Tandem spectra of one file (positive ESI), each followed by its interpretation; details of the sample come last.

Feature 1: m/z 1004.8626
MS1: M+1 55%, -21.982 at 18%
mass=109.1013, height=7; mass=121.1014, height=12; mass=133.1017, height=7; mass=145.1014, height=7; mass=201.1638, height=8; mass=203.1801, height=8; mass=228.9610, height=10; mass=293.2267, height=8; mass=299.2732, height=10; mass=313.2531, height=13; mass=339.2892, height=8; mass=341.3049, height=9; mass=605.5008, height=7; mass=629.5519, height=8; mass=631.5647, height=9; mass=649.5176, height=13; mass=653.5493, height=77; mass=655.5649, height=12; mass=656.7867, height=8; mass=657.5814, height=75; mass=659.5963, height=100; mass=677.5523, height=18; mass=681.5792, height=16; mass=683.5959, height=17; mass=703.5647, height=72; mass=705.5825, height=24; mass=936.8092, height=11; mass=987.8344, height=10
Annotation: Lipid: TG 62:8 (C65H110O6, [M+NH4]+). Only the total of carbons and double bonds is known. Retention time: 12.7 min. Energy setting: 23.
Annotated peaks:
- 987.8344: C65H111O6+ (loss of NH3)
- 705.5825: C47H77O4+
- 703.5647: C47H75O4+
- 683.5959: C45H79O4+
- 659.5963: C43H79O4+
- 657.5814: C43H77O4+
- 655.5649: C43H75O4+
- 653.5493: C43H73O4+
- 649.5176: C43H69O4+
- 631.5647: C41H75O4+
- 629.5519: C41H73O4+
- 341.3049: C21H41O3+
- 339.2892: C21H39O3+
- 313.2531: C22H33O+
- 299.2732: C22H35+
- 293.2267: C22H29+
- 203.1801: C15H23+
- 201.1638: C15H21+
- 145.1014: C11H13+
- 133.1017: C10H13+
- 121.1014: C9H13+
- 109.1013: C8H13+

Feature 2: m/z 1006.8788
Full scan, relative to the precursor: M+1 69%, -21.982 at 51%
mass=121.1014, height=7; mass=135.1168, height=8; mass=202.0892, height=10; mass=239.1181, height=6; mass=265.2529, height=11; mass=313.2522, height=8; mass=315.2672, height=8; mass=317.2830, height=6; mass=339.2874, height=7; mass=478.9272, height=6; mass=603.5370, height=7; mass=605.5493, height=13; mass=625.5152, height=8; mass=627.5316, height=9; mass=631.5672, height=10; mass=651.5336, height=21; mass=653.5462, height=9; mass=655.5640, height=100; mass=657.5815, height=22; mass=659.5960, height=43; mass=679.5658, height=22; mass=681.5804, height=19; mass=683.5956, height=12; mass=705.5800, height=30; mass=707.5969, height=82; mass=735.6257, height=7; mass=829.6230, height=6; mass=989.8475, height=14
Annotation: Level 3: TG 62:7 | C65H112O6 | [M+NH4]+. Retention time: 12.9 min. Energy setting: 23.
Annotated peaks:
- 707.5969: C47H79O4+
- 705.5800: C47H77O4+
- 683.5956: C45H79O4+
- 681.5804: C45H77O4+
- 679.5658: C45H75O4+
- 659.5960: C43H79O4+
- 657.5815: C43H77O4+
- 655.5640: C43H75O4+
- 651.5336: C43H71O4+
- 631.5672: C41H75O4+
- 605.5493: C39H73O4+
- 317.2830: C22H37O+
- 315.2672: C22H35O+
- 313.2522: C22H33O+
- 265.2529: C18H33O+
- 135.1168: C10H15+
- 121.1014: C9H13+

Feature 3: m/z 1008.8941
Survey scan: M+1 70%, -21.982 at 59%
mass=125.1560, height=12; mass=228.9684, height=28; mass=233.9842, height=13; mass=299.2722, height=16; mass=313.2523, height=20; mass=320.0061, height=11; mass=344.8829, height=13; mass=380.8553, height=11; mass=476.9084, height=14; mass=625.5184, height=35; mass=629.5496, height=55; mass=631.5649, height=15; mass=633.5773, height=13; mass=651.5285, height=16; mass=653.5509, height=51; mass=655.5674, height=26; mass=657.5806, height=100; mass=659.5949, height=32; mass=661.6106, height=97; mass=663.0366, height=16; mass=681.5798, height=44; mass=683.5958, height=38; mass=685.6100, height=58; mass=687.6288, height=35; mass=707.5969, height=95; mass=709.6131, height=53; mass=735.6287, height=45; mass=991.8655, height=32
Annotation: Level 3: TG 62:6 | C65H114O6 | [M+NH4]+. Retention time: 13.2 min. Energy setting: 23.
Annotated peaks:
- 991.8655: C65H115O6+ (loss of NH3)
- 735.6287: C49H83O4+
- 709.6131: C47H81O4+
- 707.5969: C47H79O4+
- 687.6288: C45H83O4+
- 683.5958: C45H79O4+
- 681.5798: C45H77O4+
- 657.5806: C43H77O4+
- 655.5674: C43H75O4+
- 653.5509: C43H73O4+
- 631.5649: C41H75O4+
- 629.5496: C41H73O4+
- 625.5184: C41H69O4+
- 313.2523: C22H33O+
- 299.2722: C22H35+

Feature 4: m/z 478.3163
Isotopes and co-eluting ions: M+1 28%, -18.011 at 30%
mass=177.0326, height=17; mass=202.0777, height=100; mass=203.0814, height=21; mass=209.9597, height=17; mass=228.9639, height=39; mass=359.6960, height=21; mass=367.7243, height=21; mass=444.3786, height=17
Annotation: No confident match or formula. Retention time: 13.3 min. Energy setting: 23.

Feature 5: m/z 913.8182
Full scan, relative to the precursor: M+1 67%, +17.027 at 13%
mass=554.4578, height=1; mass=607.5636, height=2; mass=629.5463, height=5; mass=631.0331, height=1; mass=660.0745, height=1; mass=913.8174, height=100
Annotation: Composition C57H110NaO6+; not identified further. Class: Glycerolipids. Confidence 0.92. Retention time: 13.4 min. Energy setting: 23.
Annotated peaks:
- 913.8174: precursor
- 629.5463: C39H74NaO4+
- 607.5636: C37H76NaO4+

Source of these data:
Species: Homo sapiens
Mass spectrometer: Thermo Orbitrap Exploris 240
Study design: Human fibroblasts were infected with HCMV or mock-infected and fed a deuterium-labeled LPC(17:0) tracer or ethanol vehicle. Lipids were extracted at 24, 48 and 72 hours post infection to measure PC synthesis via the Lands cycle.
Sample: time: 24 hours post infection; strain: HFF-hTERT fibroblasts; treatment: HCMV infection (TB40/E-GFP); material: cultured fibroblast cells; sample source: Primary human fibroblast cells (HFF)
Dataset: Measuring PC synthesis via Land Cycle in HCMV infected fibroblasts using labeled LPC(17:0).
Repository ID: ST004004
